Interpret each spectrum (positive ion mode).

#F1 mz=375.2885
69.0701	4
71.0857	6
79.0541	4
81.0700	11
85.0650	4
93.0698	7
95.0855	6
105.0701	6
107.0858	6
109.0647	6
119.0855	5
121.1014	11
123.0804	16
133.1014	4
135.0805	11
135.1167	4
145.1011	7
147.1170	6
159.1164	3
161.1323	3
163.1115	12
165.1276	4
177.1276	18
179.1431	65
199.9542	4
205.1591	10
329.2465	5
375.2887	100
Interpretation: The ion is C24H39O3+. Confidence 0.98. Observed at 8.9 min.
Peaks: 69.0701: C5H9+; 71.0857: C5H11+; 79.0541: C6H7+; 81.0700: C6H9+; 85.0650: C5H9O+; 93.0698: C7H9+; 95.0855: C7H11+; 105.0701: C8H9+; 107.0858: C8H11+; 109.0647: C7H9O+; 119.0855: C9H11+; 121.1014: C9H13+; 123.0804: C8H11O+; 133.1014: C10H13+; 135.0805: C9H11O+; 135.1167: C10H15+; 145.1011: C11H13+; 147.1170: C11H15+; 159.1164: C12H15+; 161.1323: C12H17+; 163.1115: C11H15O+; 165.1276: C11H17O+; 177.1276: C12H17O+; 179.1431: C12H19O+; 205.1591: C14H21O+; 329.2465: C22H33O2+ loss of C2H6O; 375.2887: C24H39O3+ precursor

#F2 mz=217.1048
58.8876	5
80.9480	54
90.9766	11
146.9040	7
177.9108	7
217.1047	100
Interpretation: Unknown. Observed at 9.2 min.

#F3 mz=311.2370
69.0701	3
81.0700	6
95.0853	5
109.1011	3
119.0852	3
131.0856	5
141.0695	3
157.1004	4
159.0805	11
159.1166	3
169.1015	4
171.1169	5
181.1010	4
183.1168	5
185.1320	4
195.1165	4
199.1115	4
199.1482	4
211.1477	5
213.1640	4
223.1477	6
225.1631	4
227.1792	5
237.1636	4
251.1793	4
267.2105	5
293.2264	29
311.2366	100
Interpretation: The ion is C22H31O+. Confidence 1.00. Observed at 8.6 min.
Peaks: 69.0701: C5H9+; 81.0700: C6H9+; 95.0853: C7H11+; 109.1011: C8H13+; 119.0852: C9H11+; 131.0856: C10H11+; 141.0695: C11H9+; 157.1004: C12H13+; 159.0805: C11H11O+; 159.1166: C12H15+; 169.1015: C13H13+; 171.1169: C13H15+; 181.1010: C14H13+; 183.1168: C14H15+; 185.1320: C14H17+; 195.1165: C15H15+; 199.1115: C14H15O+; 199.1482: C15H19+; 211.1477: C16H19+; 213.1640: C16H21+ loss of C6H10O; 223.1477: C17H19+ loss of C5H12O; 225.1631: C17H21+ loss of C5H10O; 227.1792: C17H23+ loss of C5H8O; 237.1636: C18H21+ loss of C4H10O; 251.1793: C19H23+ loss of C3H8O; 267.2105: C20H27+ loss of C2H4O; 293.2264: C22H29+ loss of H2O; 311.2366: C22H31O+ precursor

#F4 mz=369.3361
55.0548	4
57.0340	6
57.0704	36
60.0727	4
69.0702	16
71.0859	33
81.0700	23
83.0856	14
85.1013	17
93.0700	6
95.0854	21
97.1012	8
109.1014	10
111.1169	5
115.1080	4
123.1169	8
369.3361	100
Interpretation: The ion is C23H45O3+. Confidence 1.00. Observed at 8.7 min.
Peaks: 55.0548: C4H7+; 57.0340: C3H5O+; 57.0704: C4H9+; 69.0702: C5H9+; 71.0859: C5H11+; 81.0700: C6H9+; 83.0856: C6H11+; 85.1013: C6H13+; 93.0700: C7H9+; 95.0854: C7H11+; 97.1012: C7H13+; 109.1014: C8H13+; 111.1169: C8H15+; 123.1169: C9H15+; 369.3361: C23H45O3+ precursor

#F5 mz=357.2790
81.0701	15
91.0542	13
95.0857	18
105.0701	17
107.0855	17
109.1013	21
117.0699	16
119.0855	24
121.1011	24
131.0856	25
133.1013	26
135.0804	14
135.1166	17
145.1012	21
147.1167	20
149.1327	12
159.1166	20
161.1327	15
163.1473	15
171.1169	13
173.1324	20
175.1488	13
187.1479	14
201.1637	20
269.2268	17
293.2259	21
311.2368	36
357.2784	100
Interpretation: The ion is C24H37O2+. Confidence 1.00. Observed at 8.9 min.
Peaks: 81.0701: C6H9+; 91.0542: C7H7+; 95.0857: C7H11+; 105.0701: C8H9+; 107.0855: C8H11+; 109.1013: C8H13+; 117.0699: C9H9+; 119.0855: C9H11+; 121.1011: C9H13+; 131.0856: C10H11+; 133.1013: C10H13+; 135.0804: C9H11O+; 135.1166: C10H15+; 145.1012: C11H13+; 147.1167: C11H15+; 149.1327: C11H17+; 159.1166: C12H15+; 161.1327: C12H17+; 163.1473: C12H19+; 171.1169: C13H15+; 173.1324: C13H17+; 175.1488: C13H19+; 187.1479: C14H19+; 201.1637: C15H21+; 269.2268: C20H29+ loss of C4H8O2; 293.2259: C22H29+ loss of C2H8O2; 311.2368: C22H31O+ loss of C2H6O; 357.2784: C24H37O2+ precursor

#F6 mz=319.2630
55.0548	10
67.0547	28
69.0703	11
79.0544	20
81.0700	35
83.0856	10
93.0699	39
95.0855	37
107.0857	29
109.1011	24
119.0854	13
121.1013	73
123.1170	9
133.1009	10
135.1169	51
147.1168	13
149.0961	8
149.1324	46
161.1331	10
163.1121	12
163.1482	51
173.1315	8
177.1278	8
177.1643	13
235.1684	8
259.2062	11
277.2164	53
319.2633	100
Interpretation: The ion is C21H35O2+. Confidence 0.98. Observed at 8.7 min.
Peaks: 55.0548: C4H7+; 67.0547: C5H7+; 69.0703: C5H9+; 79.0544: C6H7+; 81.0700: C6H9+; 83.0856: C6H11+; 93.0699: C7H9+; 95.0855: C7H11+; 107.0857: C8H11+; 109.1011: C8H13+; 119.0854: C9H11+; 121.1013: C9H13+; 123.1170: C9H15+; 133.1009: C10H13+; 135.1169: C10H15+; 147.1168: C11H15+; 149.0961: C10H13O+; 149.1324: C11H17+; 161.1331: C12H17+; 163.1121: C11H15O+; 163.1482: C12H19+; 173.1315: C13H17+; 177.1278: C12H17O+; 177.1643: C13H21+; 235.1684: C15H23O2+ loss of C6H12; 259.2062: C18H27O+ loss of C3H8O; 277.2164: C18H29O2+ loss of C3H6; 319.2633: C21H35O2+ precursor

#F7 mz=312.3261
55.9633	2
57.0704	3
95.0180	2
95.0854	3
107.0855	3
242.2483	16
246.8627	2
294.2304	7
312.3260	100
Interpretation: The ion is C20H42NO+. Confidence 0.98. Observed at 8.6 min.
Candidates for C20H41NO [M+H]+, with the chance of each: amylamine-C15:0, CCCCCCCCCCCCCCC(=O)NCCCCC: 0.09; other: 0.91
Peaks: 57.0704: C4H9+; 95.0854: C7H11+; 107.0855: C8H11+; 242.2483: C15H32NO+ loss of C5H10; 312.3260: C20H42NO+ precursor

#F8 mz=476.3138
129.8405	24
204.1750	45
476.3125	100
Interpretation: The ion is C29H43NNaO3+. Another ion of the same compound would help confirm this. Confidence 0.96. Observed at 8.9 min.
Peaks: 204.1750: C14H22N+; 476.3125: C29H43NNaO3+ precursor

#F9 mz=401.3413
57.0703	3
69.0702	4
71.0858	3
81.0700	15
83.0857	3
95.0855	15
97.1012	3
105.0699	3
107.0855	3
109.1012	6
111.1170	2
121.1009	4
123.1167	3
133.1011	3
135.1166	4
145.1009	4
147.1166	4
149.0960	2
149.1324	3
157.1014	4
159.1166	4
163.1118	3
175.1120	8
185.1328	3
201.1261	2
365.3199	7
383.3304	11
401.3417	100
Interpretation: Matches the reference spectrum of 7-Oxocholesterol. Formula C27H44O2, ion [M+H]+, structure CC(C)CCCC(C)C1CCC2C3C(=O)C=C4CC(O)CCC4(C)C3CCC12C. No standard was run, so an isomer is possible. Observed at 8.9 min.
Peaks: 57.0703: C4H9+; 69.0702: C5H9+; 81.0700: C6H9+; 83.0857: C6H11+; 95.0855: C7H11+; 105.0699: C8H9+; 107.0855: C8H11+; 109.1012: C8H13+; 121.1009: C9H13+; 123.1167: C9H15+; 133.1011: C10H13+; 135.1166: C10H15+; 145.1009: C11H13+; 147.1166: C11H15+; 149.0960: C10H13O+; 149.1324: C11H17+; 157.1014: C12H13+; 159.1166: C12H15+; 163.1118: C11H15O+; 175.1120: C12H15O+; 185.1328: C14H17+; 365.3199: C27H41+ loss of 2 H2O; 383.3304: C27H43O+ loss of H2O; 401.3417: C27H45O2+ precursor

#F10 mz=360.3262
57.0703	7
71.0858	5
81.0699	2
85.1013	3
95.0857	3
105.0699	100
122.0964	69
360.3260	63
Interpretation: C24H42NO+; most likely C24H41NO as [M+H]+. No structure assigned. Confidence 0.99. Observed at 8.8 min.
Candidates for C24H41NO [M+H]+, with the chance of each: C16 0 N-Acyl 2-phenylethylamine, CCCCCCCCCCCCCCCC(=O)NCCc1ccccc1: 0.30; other: 0.70
Peaks: 57.0703: C4H9+; 71.0858: C5H11+; 105.0699: C8H9+; 122.0964: C8H12N+; 360.3260: C24H42NO+ precursor

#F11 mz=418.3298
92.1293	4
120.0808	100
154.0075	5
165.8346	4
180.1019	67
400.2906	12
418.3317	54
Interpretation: No confident match or formula. Observed at 8.8 min.

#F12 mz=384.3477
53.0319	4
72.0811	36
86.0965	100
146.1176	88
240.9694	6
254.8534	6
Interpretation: C23H46NO3+; most likely C23H45NO3 as [M+H]+. No structure assigned. Confidence 0.93. Observed at 8.8 min.
Peaks: 72.0811: C4H10N+; 86.0965: C5H12N+; 146.1176: C7H16NO2+

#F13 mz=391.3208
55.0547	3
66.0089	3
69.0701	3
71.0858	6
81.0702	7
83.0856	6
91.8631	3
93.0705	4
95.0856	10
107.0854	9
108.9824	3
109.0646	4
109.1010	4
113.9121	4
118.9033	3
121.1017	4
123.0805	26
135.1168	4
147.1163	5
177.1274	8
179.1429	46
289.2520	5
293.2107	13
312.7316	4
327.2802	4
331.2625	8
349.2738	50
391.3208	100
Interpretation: Best ion formula, uncertain: C25H43O3+. Confidence 0.70. Observed at 9.4 min.
Peaks: 55.0547: C4H7+; 69.0701: C5H9+; 71.0858: C5H11+; 81.0702: C6H9+; 83.0856: C6H11+; 93.0705: C7H9+; 95.0856: C7H11+; 107.0854: C8H11+; 109.0646: C7H9O+; 109.1010: C8H13+; 121.1017: C9H13+; 123.0805: C8H11O+; 135.1168: C10H15+; 147.1163: C11H15+; 177.1274: C12H17O+; 179.1429: C12H19O+; 289.2520: C20H33O+; 293.2107: C18H29O3+ loss of C7H14; 331.2625: C22H35O2+ loss of C3H8O; 349.2738: C22H37O3+ loss of C3H6; 391.3208: C25H43O3+ precursor

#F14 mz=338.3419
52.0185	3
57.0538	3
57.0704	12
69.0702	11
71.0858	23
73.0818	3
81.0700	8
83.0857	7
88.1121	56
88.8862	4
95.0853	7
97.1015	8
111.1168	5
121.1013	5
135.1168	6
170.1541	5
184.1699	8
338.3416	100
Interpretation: C22H44NO+; most likely C22H43NO as [M+H]+. No structure assigned. Confidence 0.95. Observed at 8.7 min.
Candidates for C22H43NO [M+H]+, with the chance of each: CCCCC=CCCCCCCCCCCC(=O)NCCCCC (in silico): 0.17; other: 0.83
Peaks: 52.0185: C3H2N+; 57.0704: C4H9+; 69.0702: C5H9+; 71.0858: C5H11+; 81.0700: C6H9+; 83.0857: C6H11+; 88.1121: C5H14N+; 95.0853: C7H11+; 97.1015: C7H13+; 111.1168: C8H15+; 121.1013: C9H13+; 135.1168: C10H15+; 170.1541: C10H20NO+; 184.1699: C11H22NO+; 338.3416: C22H44NO+ precursor

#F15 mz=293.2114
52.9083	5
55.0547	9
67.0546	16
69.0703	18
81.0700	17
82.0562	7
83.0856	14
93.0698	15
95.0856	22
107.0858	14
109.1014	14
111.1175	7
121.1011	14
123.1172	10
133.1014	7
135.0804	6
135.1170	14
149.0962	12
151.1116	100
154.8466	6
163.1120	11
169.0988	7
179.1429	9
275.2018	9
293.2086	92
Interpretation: Unassigned. Observed at 8.6 min.

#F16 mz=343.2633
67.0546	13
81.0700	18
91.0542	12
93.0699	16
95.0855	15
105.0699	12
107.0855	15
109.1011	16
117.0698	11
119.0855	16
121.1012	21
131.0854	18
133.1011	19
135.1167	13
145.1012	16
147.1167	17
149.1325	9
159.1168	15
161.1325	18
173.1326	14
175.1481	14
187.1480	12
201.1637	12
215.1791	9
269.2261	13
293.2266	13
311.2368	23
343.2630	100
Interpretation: The ion is C23H35O2+. Confidence 1.00. Observed at 8.6 min.
Peaks: 67.0546: C5H7+; 81.0700: C6H9+; 91.0542: C7H7+; 93.0699: C7H9+; 95.0855: C7H11+; 105.0699: C8H9+; 107.0855: C8H11+; 109.1011: C8H13+; 117.0698: C9H9+; 119.0855: C9H11+; 121.1012: C9H13+; 131.0854: C10H11+; 133.1011: C10H13+; 135.1167: C10H15+; 145.1012: C11H13+; 147.1167: C11H15+; 149.1325: C11H17+; 159.1168: C12H15+; 161.1325: C12H17+; 173.1326: C13H17+; 175.1481: C13H19+; 187.1480: C14H19+; 201.1637: C15H21+; 215.1791: C16H23+; 269.2261: C20H29+ loss of C3H6O2; 293.2266: C22H29+ loss of CH6O2; 311.2368: C22H31O+ loss of CH4O; 343.2630: C23H35O2+ precursor

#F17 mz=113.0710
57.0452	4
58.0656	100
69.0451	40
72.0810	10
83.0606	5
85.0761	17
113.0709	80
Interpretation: The ion is C5H9N2O+. Confidence 1.00. Observed at 11.8 min.
Peaks: 58.0656: C3H8N+ loss of C2HNO; 69.0451: C3H5N2+ loss of C2H4O; 83.0606: C4H7N2+ loss of CH2O; 85.0761: C4H9N2+ loss of CO; 113.0709: C5H9N2O+ precursor

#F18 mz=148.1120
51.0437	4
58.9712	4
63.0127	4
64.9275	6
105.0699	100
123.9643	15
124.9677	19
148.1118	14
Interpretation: The ion is C10H14N+. Confidence 0.99. Observed at 10.5 min.
Peaks: 105.0699: C8H9+ loss of C2H5N; 148.1118: C10H14N+ precursor

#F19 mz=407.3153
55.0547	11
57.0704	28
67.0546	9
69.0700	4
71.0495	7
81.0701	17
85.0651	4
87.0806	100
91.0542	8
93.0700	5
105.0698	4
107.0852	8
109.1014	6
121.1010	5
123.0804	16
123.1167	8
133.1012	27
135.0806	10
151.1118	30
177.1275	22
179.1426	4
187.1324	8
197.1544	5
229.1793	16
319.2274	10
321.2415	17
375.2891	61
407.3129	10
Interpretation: Best ion formula, uncertain: C25H43O4+. Confidence 0.53. Observed at 8.7 min.
Peaks: 55.0547: C4H7+; 57.0704: C4H9+; 67.0546: C5H7+; 69.0700: C5H9+; 71.0495: C4H7O+; 81.0701: C6H9+; 85.0651: C5H9O+; 87.0806: C5H11O+; 91.0542: C7H7+; 93.0700: C7H9+; 105.0698: C8H9+; 107.0852: C8H11+; 109.1014: C8H13+; 121.1010: C9H13+; 123.0804: C8H11O+; 123.1167: C9H15+; 133.1012: C10H13+; 135.0806: C9H11O+; 151.1118: C10H15O+; 177.1275: C12H17O+; 179.1426: C12H19O+; 187.1324: C10H19O3+; 197.1544: C12H21O2+; 229.1793: C13H25O3+; 319.2274: C20H31O3+ loss of C5H12O; 321.2415: C20H33O3+ loss of C5H10O; 375.2891: C24H39O3+ loss of CH4O; 407.3129: C25H43O4+ precursor

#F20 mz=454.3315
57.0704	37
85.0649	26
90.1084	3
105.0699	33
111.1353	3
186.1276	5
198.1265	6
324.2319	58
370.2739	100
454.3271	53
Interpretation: Unknown. Observed at 8.9 min.

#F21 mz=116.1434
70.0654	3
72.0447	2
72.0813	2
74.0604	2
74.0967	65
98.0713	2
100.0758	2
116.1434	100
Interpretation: C7H18N+; most likely C7H17N as [M+H]+. No structure assigned. Confidence 0.96. Observed at 11.8 min.
Peaks: 74.0967: C4H12N+ loss of C3H6; 116.1434: C7H18N+ precursor

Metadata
Source given for the study: environmental samples
Mass spectrometer: Q Exactive
Sample: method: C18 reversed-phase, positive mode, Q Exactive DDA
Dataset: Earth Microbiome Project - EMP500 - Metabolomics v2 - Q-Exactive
